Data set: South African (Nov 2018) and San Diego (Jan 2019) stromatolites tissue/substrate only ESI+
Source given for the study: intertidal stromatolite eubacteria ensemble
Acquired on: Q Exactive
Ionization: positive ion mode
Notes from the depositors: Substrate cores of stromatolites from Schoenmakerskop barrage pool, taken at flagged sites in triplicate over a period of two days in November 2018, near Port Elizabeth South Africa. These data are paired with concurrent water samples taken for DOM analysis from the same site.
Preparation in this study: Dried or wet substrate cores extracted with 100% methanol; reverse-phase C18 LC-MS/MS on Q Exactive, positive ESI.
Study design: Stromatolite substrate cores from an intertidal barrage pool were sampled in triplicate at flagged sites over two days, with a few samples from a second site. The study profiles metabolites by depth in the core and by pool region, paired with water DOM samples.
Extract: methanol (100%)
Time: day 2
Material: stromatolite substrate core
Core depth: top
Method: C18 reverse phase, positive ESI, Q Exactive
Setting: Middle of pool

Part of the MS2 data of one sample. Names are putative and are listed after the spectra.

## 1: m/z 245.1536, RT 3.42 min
strong (>30%): 245.1535 [precursor] 185.1322 [C14H17+ (loss of C2H4O2)] 143.0854 [C11H11+] 131.0854 [C10H11+] 157.1011 [C12H13+ (loss of C4H8O2)] 129.0697 [C10H9+] 145.1010 [C11H13+] 93.0698 [C7H9+] 117.0697 [C9H9+] 105.0698 [C8H9+]
medium (5-30%): 183.1167 [C14H15+ (loss of C2H6O2)] 91.0542 [C7H7+] 79.0543 [C6H7+] 227.1429 [C16H19O+ (loss of H2O)] 119.0854 [C9H11+] 209.1322 [C16H17+ (loss of 2 H2O)] 199.1479 [C15H19+ (loss of CH2O2)] 81.0700 [C6H9+] 171.1167 [C13H15+ (loss of C3H6O2)] 185.0965 [C13H13O+ (loss of C3H8O)] 107.0854 [C8H11+] 95.0855 [C7H11+] 167.0853 [C13H11+ (loss of C3H10O2)] 181.1010 [C14H13+ (loss of C2H8O2)] 199.1115 [C14H15O+ (loss of C2H6O)] 133.1011 [C10H13+] 85.0285 [C4H5O2+] 155.0854 [C12H11+ (loss of C4H10O2)]
## 2: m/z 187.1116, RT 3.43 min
strong (>30%): 187.1116 [precursor] 169.1011 [C13H13+ (loss of H2O)]
medium (5-30%): 141.0697 [C11H9+ (loss of C2H6O)] 143.0855 [C11H11+ (loss of C2H4O)] 131.0854 [C10H11+ (loss of C3H4O)]
weak (<5%): 117.0699 [C9H9+ (loss of C4H6O)] 145.1010 [C11H13+ (loss of C2H2O)] 118.9669 163.9404 105.9350 159.1169 [C12H15+ (loss of CO)] 128.9507 181.9505 119.9752 135.9450 123.9453 90.9479 146.9619 113.9635 116.9517 145.0647 129.0698 81.0700 97.0119 104.9823 117.9594 115.1486 120.1475
## 3: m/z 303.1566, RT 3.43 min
strong (>30%): 303.1565 [precursor] 285.1460 [C16H22NaO3+ (loss of H2O)]
medium (5-30%): 267.1354
weak (<5%): 285.1136 81.0700 189.0890 93.0701 121.1015 82.9163
## 4: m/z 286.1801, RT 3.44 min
strong (>30%): 286.1801 [precursor]
medium (5-30%): 130.0650 [C9H8N+] 268.2274 170.0963 [C12H12N+] 268.1991 268.1692 [C18H22NO+ (loss of H2O)] 184.1118 [C13H14N+] 250.1886 144.0807 [C10H10N+]
weak (<5%): 113.0960 [C7H13O+] 158.0962 [C11H12N+] 250.2148 145.0887 [C10H11N+•] 95.0855 [C7H11+] 83.0855 [C6H11+] 109.1013 [C8H13+] 256.1339 [C16H18NO2+ (loss of C2H6)] 226.2341 149.1325 [C11H17+] 114.0997 262.9430 125.0975 269.2851 238.1059 88.9861
## 5: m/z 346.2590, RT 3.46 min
strong (>30%): 275.2003 [C18H27O2+ (loss of H9NO3)] 195.1377 81.0699 [C6H9+] 149.1324 [C11H17+] 107.0854 [C8H11+] 133.1010 [C10H13+]
medium (5-30%): 159.1167 [C12H15+] 93.0698 [C7H9+] 95.0854 [C7H11+] 109.1011 [C8H13+] 173.1170 [C9H17O3+] 147.1166 [C11H15+] 213.1479 [C12H21O3+] 105.0698 [C8H9+] 135.1166 [C10H15+] 121.1011 [C9H13+] 119.0854 [C9H11+] 293.2106 [C18H29O3+ (loss of 2 H2O + NH3)] 125.0960 [C8H13O+] 149.0960 [C10H13O+] 79.0543 [C6H7+] 131.0854 [C10H11+] 91.0541 [C7H7+] 177.1270 [C12H17O+] 257.1895 [C18H25O+ (loss of H11NO4)] 83.0856 [C6H11+] 97.1011 [C7H13+] 145.1010 [C11H13+]
## 6: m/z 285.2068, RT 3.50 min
strong (>30%): 107.0854 [C8H11+] 95.0856 [C7H11+] 81.0699 [C6H9+] 133.1010 [C10H13+] 119.0854 [C9H11+] 249.1846 [C16H25O2+ (loss of 2 H2O)] 93.0698 [C7H9+] 79.0543 [C6H7+] 235.1520 135.1169 [C10H15+] 121.1008 [C9H13+] 203.1792 [C15H23+ (loss of CH6O4)] 147.1168 [C11H15+] 91.0542 [C7H7+] 99.0804 [C6H11O+] 267.1973 231.1743 [C16H23O+ (loss of 3 H2O)] 105.0700 [C8H9+]
medium (5-30%): 109.1010 [C8H13+] 189.1638 [C14H21+ (loss of C2H8O4)] 131.0855 [C10H11+] 135.0802 [C9H11O+] 213.1638 [C16H21+ (loss of H8O4)] 171.1166 [C13H15+] 161.0963 149.1325 [C11H17+] 141.1272 [C9H17O+] 151.1113 [C10H15O+]
## 7: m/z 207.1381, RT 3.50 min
strong (>30%): 93.0698 [C7H9+] 147.1166 [C11H15+ (loss of C2H4O2)]
medium (5-30%): 79.0543 [C6H7+] 91.0543 [C7H7+] 171.1167 [C13H15+ (loss of 2 H2O)] 105.0698 [C8H9+] 81.0699 [C6H9+] 129.0699 [C10H9+ (loss of C3H10O2)] 95.0492 [C6H7O+] 119.0853 [C9H11+ (loss of C4H8O2)] 207.1384 [precursor] 189.1267 [C13H17O+ (loss of H2O)] 145.1012 [C11H13+ (loss of C2H6O2)] 107.0854 [C8H11+]
weak (<5%): 161.1321 [C12H17+ (loss of CH2O2)] 133.1007 95.0855 147.0805 109.0648 123.0801 165.1139 83.0856 127.0748 161.0960 117.0698 165.1274 193.0450 143.0844
## 8: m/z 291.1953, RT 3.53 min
strong (>30%): 291.1950 [precursor] 273.1847 [C18H25O2+ (loss of H2O)] 135.0802 [C9H11O+]
medium (5-30%): 119.0854 [C9H11+] 107.0491 [C7H7O+] 81.0701 [C6H9+] 93.0698 [C7H9+] 105.0698 [C8H9+] 161.0960 [C11H13O+] 131.0854 [C10H11+] 133.1010 [C10H13+] 91.0540 [C7H7+] 107.0853 [C8H11+] 79.0544 [C6H7+] 145.1012 [C11H13+] 95.0855 [C7H11+] 149.0961 [C10H13O+] 147.0805 [C10H11O+] 171.1166 [C13H15+] 117.0697 [C9H9+] 83.0492 [C5H7O+] 109.0648 [C7H9O+] 121.0646 [C8H9O+] 255.1746 [C18H23O+ (loss of 2 H2O)] 143.0854 [C11H11+] 157.1009 [C12H13+] 95.0491 [C6H7O+] 121.1009 [C9H13+]
## 9: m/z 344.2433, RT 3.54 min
strong (>30%): 93.0699 [C7H9+] 291.1953 [C18H27O3+ (loss of 2 H2O + NH3)] 79.0544 [C6H7+] 119.0855 [C9H11+] 121.1011 [C9H13+] 107.0854 [C8H11+] 95.0855 [C7H11+] 125.0959 [C8H13O+] 81.0700 [C6H9+] 273.1846 [C18H25O2+ (loss of H9NO3)] 135.0804 [C9H11O+] 137.0961 [C9H13O+] 97.1012 [C7H13+] 131.0854 [C10H11+] 109.1012 [C8H13+] 233.1537 [C15H21O2+] 105.0698 [C8H9+] 95.0490 [C6H7O+] 91.0542 [C7H7+] 123.0804 [C8H11O+] 145.1011 [C11H13+] 83.0858 [C6H11+]
medium (5-30%): 117.0698 [C9H9+] 107.0492 [C7H7O+] 133.1012 [C10H13+] 189.1118 [C9H17O4+] 173.1325 [C13H17+] 109.0647 [C7H9O+]
## 10: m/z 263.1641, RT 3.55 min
strong (>30%): 131.0854 [C10H11+] 191.1065 [C12H15O2+ (loss of C4H8O)] 173.0960 [C12H13O+ (loss of C4H10O2)] 145.1011 [C11H13+] 171.1168 [C13H15+ (loss of C3H8O3)]
medium (5-30%): 245.1534 [C16H21O2+ (loss of H2O)] 129.0697 [C10H9+] 189.1272 [C13H17O+ (loss of C3H6O2)] 227.1429 [C16H19O+ (loss of 2 H2O)] 185.1321 [C14H17+ (loss of C2H6O3)] 105.0699 [C8H9+] 91.0541 [C7H7+] 155.0854 143.0853 [C11H11+] 199.1481 [C15H19+ (loss of CH2O2 + H2O)] 117.0698 [C9H9+] 119.0853 [C9H11+] 209.1321 [C16H17+ (loss of 3 H2O)] 147.1171 [C11H15+] 157.1010 [C12H13+] 263.1643 [precursor] 93.0699 [C7H9+] 147.0805 [C10H11O+] 133.1014 [C10H13+] 161.0959 [C11H13O+] 79.0543 [C6H7+] 183.1169 161.1328 [C12H17+]
## 11: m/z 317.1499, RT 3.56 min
strong (>30%): 229.1335 [C14H17N2O+ (loss of C3H4O3)] 289.1545 [C16H21N2O3+ (loss of CO)] 257.1283 [C15H17N2O2+ (loss of C2H4O2)] 271.1439 [C16H19N2O2+ (loss of CH2O2)] 299.1388 [C17H19N2O3+ (loss of H2O)]
medium (5-30%): 255.1491 [C16H19N2O+ (loss of CH2O3)] 317.1499 [precursor] 152.0705 [C8H10NO2+]
weak (<5%): 243.1489 [C15H19N2O+ (loss of C2H2O3)] 174.0911 134.0598 188.1063 261.1597 201.1401 253.1324 226.1222 244.1326 212.1066 138.0913 254.1174 299.1969 166.0861 272.1273 214.1094 110.0601
## 12: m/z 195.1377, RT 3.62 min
strong (>30%): 81.0700 [C6H9+] 93.0698 [C7H9+] 135.1167 [C10H15+ (loss of C2H4O2)] 107.0855 [C8H11+ (loss of C4H8O2)] 95.0855 [C7H11+] 91.0542 [C7H7+] 79.0543 [C6H7+] 149.1325 [C11H17+ (loss of CH2O2)] 133.1010 [C10H13+ (loss of C2H6O2)] 195.1380 [precursor] 159.1167 [C12H15+ (loss of 2 H2O)]
medium (5-30%): 136.0473 131.0854 [C10H11+ (loss of C2H8O2)] 117.0697 [C9H9+ (loss of C3H10O2)] 97.0648 [C6H9O+ (loss of C6H10O)] 177.1270 [C12H17O+ (loss of H2O)] 121.1010 [C9H13+ (loss of C3H6O2)] 81.0336 [C5H5O+] 83.0855 [C6H11+] 89.0597 83.0492 [C5H7O+] 105.0698 [C8H9+ (loss of C4H10O2)] 135.0436 111.0804 [C7H11O+ (loss of C5H8O)] 121.0647 [C8H9O+ (loss of C4H10O)] 135.0802 [C9H11O+ (loss of C3H8O)] 85.0648 [C5H9O+] 151.1113 [C10H15O+ (loss of C2H4O)]
## 13: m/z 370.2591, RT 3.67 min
strong (>30%): 131.0854 [C10H11+] 117.0697 [C9H9+] 183.1167 [C14H15+] 157.1011 [C12H13+] 91.0542 [C7H7+] 201.1271 [C14H17O+] 145.1011 [C11H13+] 105.0698 [C8H9+] 129.0697 [C10H9+] 169.1010 [C13H13+] 119.0854 [C9H11+] 133.1009 [C10H13+] 187.1116 [C13H15O+] 93.0699 [C7H9+] 141.0698 [C11H9+] 81.0700 [C6H9+] 173.1325 [C13H17+] 79.0544 [C6H7+] 107.0855 [C8H11+] 159.1167 [C12H15+] 143.0854 [C11H11+] 135.0802 [C9H11O+] 171.1167 [C13H15+] 97.0647 [C6H9O+] 299.2005 [C20H27O2+ (loss of H9NO3)] 155.0854 [C12H11+] 121.1011 [C9H13+]
medium (5-30%): 161.0961 [C11H13O+]
## 14: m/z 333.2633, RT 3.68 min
strong (>30%): 279.2318 [C18H31O2+ (loss of 3 H2O)] 95.0855 [C7H11+] 81.0700 [C6H9+] 109.1011 [C8H13+] 113.0959 [C7H13O+]
medium (5-30%): 123.1167 [C9H15+] 149.1325 [C11H17+] 85.1013 [C6H13+] 133.1013 [C10H13+] 261.2210 [C18H29O+ (loss of H8O4)] 297.2415 [C18H33O3+ (loss of 2 H2O)] 137.1326 [C10H17+] 135.1167 [C10H15+] 93.0700 [C7H9+] 121.1011 [C9H13+] 195.1383 107.0852 [C8H11+] 243.2105 [C18H27+ (loss of H10O5)] 159.1166 [C12H15+] 147.1165 [C11H15+] 83.0855 [C6H11+] 173.1327 [C13H17+] 131.0854 [C10H11+] 177.1271 [C12H17O+] 167.1437 [C11H19O+] 119.0855 [C9H11+] 151.1116 [C10H15O+] 161.1324 [C12H17+]
## 15: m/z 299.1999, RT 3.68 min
strong (>30%): 299.2003 [precursor] 281.1894 [C20H25O+ (loss of H2O)]
medium (5-30%): 187.1117 [C13H15O+] 229.1219 [C15H17O2+ (loss of C5H10)] 157.1013 [C12H13+] 129.0699 [C10H9+] 169.1013 [C13H13+] 171.1168 [C13H15+] 131.0854 [C10H11+] 143.0858 [C11H11+] 183.1169 [C14H15+] 185.0957 [C13H13O+] 211.1113 [C15H15O+ (loss of C5H12O)] 197.1325 [C15H17+] 91.0544 [C7H7+] 81.0701 [C6H9+] 95.0854 [C7H11+] 145.1009 [C11H13+] 185.1319 [C14H17+] 97.0647 [C6H9O+] 117.0698 [C9H9+] 93.0697 [C7H9+] 155.0853 [C12H11+] 105.0698 [C8H9+] 133.1012 [C10H13+] 141.0701 [C11H9+] 119.0854 [C9H11+] 159.1167 [C12H15+]
## 16: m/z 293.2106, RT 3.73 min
strong (>30%): 275.2006 [C18H27O2+ (loss of H2O)] 81.0700 [C6H9+] 133.1012 [C10H13+]
medium (5-30%): 109.0648 [C7H9O+] 293.2110 [precursor] 107.0855 [C8H11+] 119.0855 [C9H11+] 93.0698 [C7H9+] 105.0699 [C8H9+] 147.1167 [C11H15+] 95.0854 [C7H11+] 121.1009 [C9H13+] 257.1899 [C18H25O+ (loss of 2 H2O)] 163.1115 [C11H15O+] 79.0543 [C6H7+] 91.0541 [C7H7+] 145.1011 [C11H13+] 131.0855 [C10H11+] 159.1167 [C12H15+] 149.0960 [C10H13O+] 97.0647 [C6H9O+] 109.1012 [C8H13+] 135.1166 [C10H15+] 247.2052 [C17H27O+ (loss of CH2O2)] 173.1324 [C13H17+] 239.1793 [C18H23+ (loss of 3 H2O)] 125.0960 [C8H13O+] 117.0698 [C9H9+]
## 17: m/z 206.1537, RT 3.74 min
strong (>30%): 105.0698 [C8H9+] 122.0963 [C8H12N+ (loss of C5H8O)]
medium (5-30%): 206.1538 [precursor] 85.0649 [C5H9O+]
weak (<5%): 102.0913 79.0543
## 18: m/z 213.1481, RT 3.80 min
strong (>30%): 81.0700 [C6H9+] 93.0698 [C7H9+] 149.1323 [C11H17+ (loss of CH2O2 + H2O)] 107.0855 [C8H11+] 79.0543 [C6H7+] 159.1168 [C12H15+ (loss of 3 H2O)]
medium (5-30%): 135.1167 [C10H15+ (loss of C2H6O3)] 121.1011 [C9H13+ (loss of C3H8O3)] 133.1012 [C10H13+ (loss of C2H8O3)] 195.1377 [C12H19O2+ (loss of H2O)] 95.0855 [C7H11+] 83.0857 [C6H11+] 91.0541 [C7H7+] 131.0853 [C10H11+ (loss of C2H10O3)] 97.0647 [C6H9O+] 117.0698 [C9H9+ (loss of C3H12O3)] 177.1269 [C12H17O+ (loss of 2 H2O)] 111.0805 [C7H11O+] 83.0492 [C5H7O+] 105.0697 [C8H9+] 135.0807 [C9H11O+ (loss of C3H10O2)] 85.0647 [C5H9O+]
weak (<5%): 109.1012 [C8H13+] 109.0646 [C7H9O+] 95.0491 [C6H7O+] 81.0335 [C5H5O+] 99.0803 [C6H11O+] 125.0957 [C8H13O+ (loss of C4H8O2)]
## 19: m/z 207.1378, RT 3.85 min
strong (>30%): 189.1272 [C13H17O+ (loss of H2O)] 207.1381 [precursor] 171.1168 [C13H15+ (loss of 2 H2O)] 161.1324 [C12H17+ (loss of CH2O2)] 123.0804 [C8H11O+ (loss of C5H8O)] 147.1168 [C11H15+ (loss of C2H4O2)] 93.0698 [C7H9+]
medium (5-30%): 105.0698 [C8H9+] 133.1011 [C10H13+ (loss of C3H6O2)] 79.0544 [C6H7+] 97.0648 [C6H9O+] 81.0699 [C6H9+] 91.0540 [C7H7+] 109.0648 [C7H9O+ (loss of C6H10O)] 95.0852 [C7H11+] 119.0853 [C9H11+ (loss of C4H8O2)] 107.0854 [C8H11+] 129.0698 [C10H9+ (loss of C3H10O2)] 83.0855 [C6H11+] 145.1009 [C11H13+ (loss of C2H6O2)] 111.0803 [C7H11O+ (loss of C6H8O)] 121.1013 [C9H13+ (loss of C4H6O2)] 143.0852 [C11H11+ (loss of C2H8O2)] 179.1429 [C12H19O+ (loss of CO)] 163.1117 [C11H15O+ (loss of C2H4O)] 137.0953 [C9H13O+ (loss of C4H6O)] 99.0804 [C6H11O+] 121.0647 [C8H9O+ (loss of C5H10O)]
## 20: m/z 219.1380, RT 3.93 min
strong (>30%): 219.1378 [precursor] 91.0541 [C7H7+] 159.1167 [C12H15+ (loss of C2H4O2)] 183.1169 [C14H15+ (loss of 2 H2O)] 201.1270 [C14H17O+ (loss of H2O)] 117.0697 [C9H9+] 131.0854 [C10H11+ (loss of C4H8O2)] 141.0697 [C11H9+ (loss of C3H10O2)] 173.1325 [C13H17+ (loss of CH2O2)] 105.0699 [C8H9+]
medium (5-30%): 135.0803 [C9H11O+ (loss of C5H8O)] 157.1011 [C12H13+ (loss of C2H6O2)] 93.0698 [C7H9+] 79.0543 [C6H7+] 145.1013 [C11H13+ (loss of C3H6O2)] 119.0853 [C9H11+] 81.0699 [C6H9+] 155.0856 [C12H11+ (loss of C2H8O2)] 123.0801 [C8H11O+ (loss of C6H8O)] 173.0960 [C12H13O+ (loss of C2H6O)] 107.0853 [C8H11+] 129.0700 [C10H9+ (loss of C4H10O2)] 121.0648 [C8H9O+ (loss of C6H10O)] 95.0853 [C7H11+] 97.0647 [C6H9O+] 159.0806 [C11H11O+ (loss of C3H8O)] 175.1114 [C12H15O+ (loss of C2H4O)] 139.0748 [C8H11O2+ (loss of C6H8)]

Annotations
1 (245.1536): The ion is C16H21O2+.
2 (187.1116): The ion is C13H15O+.
3 (303.1566): Ion C16H24NaO4+, likely [M+Na]+ of C16H24O4; structure open.
4 (286.1801): The ion is C18H24NO2+.
5 (346.2590): Ion C18H36NO5+, likely [M+NH4]+ of C18H32O5; structure open. Class: Fatty Acyls.
6 (285.2068): The ion is C16H29O4+.
7 (207.1381): The ion is C13H19O2+.
8 (291.1953): The ion is C18H27O3+. May be an in-source fragment of 9.
9 (344.2433): The ion is C18H34NO5+.
10 (263.1641): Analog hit: parthenolide | C=C1C(=O)OC2C1CCC(C)=CCCC1(C)OC21 | [M+H]+ | delta +14.0157 | +CH2. Ion C16H23O3+, neutral C16H22O3. The formula is firmer than the structure.
11 (317.1499): Ion C17H21N2O4+, likely [M+H]+ of C17H20N2O4; structure open. Class: Tetrapyrroles and derivatives.
Possible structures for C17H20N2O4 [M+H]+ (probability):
0.11 CCC1=C(C)C(=O)NC1=Cc1[nH]c(C=O)c(CCC(=O)O)c1C (in silico)
0.05 CCC1=C(C)C(=Cc2[nH]c(C=O)c(CCC(=O)O)c2C)NC1=O (in silico)
0.84 other
12 (195.1377): The ion is C12H19O2+.
13 (370.2591): Ion C20H36NO5+, likely [M+NH4]+ of C20H32O5; structure open.
14 (333.2633): Ion C18H37O5+, likely [M+H]+ of C18H36O5; structure open. Class: Fatty Acyls.
Possible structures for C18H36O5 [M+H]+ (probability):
0.05 CCCCCC(O)C(O)CC(O)CCCCCCCCC(=O)O (in silico)
0.04 9,10,13-trihydroxystearic acid, CCCCCC(O)CCC(O)C(O)CCCCCCCC(=O)O
0.03 9,12,13-trihydroxyoctadecanoic acid, CCCCCC(O)C(O)CCC(O)CCCCCCCC(=O)O (in silico)
0.88 other
15 (299.1999): The ion is C20H27O2+. Possibly an in-source product of 13.
16 (293.2106): The ion is C18H29O3+.
Possible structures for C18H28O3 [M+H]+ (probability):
0.09 FA 18:4+1O, CCC=CCC1C(=O)C=CC1CCCCCCCC(=O)O
0.91 other
17 (206.1537): Ion C13H20NO+, likely [M+H]+ of C13H19NO; structure open. Class: Fatty Acyls.
Possible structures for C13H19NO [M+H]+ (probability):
0.19 N-(2-phenylethyl)pentanamide, CCCCC(=O)NCCc1ccccc1
0.19 3-methyl-n-(2-phenylethyl)butanamide, CC(C)CC(=O)NCCc1ccccc1
0.03 2-Methylbutyric acid 2-phenylethylamide, CCC(C)C(=O)NCCc1ccccc1
0.59 other
18 (213.1481): The ion is C12H21O3+.
19 (207.1378): The ion is C13H19O2+.
20 (219.1380): The ion is C14H19O2+.
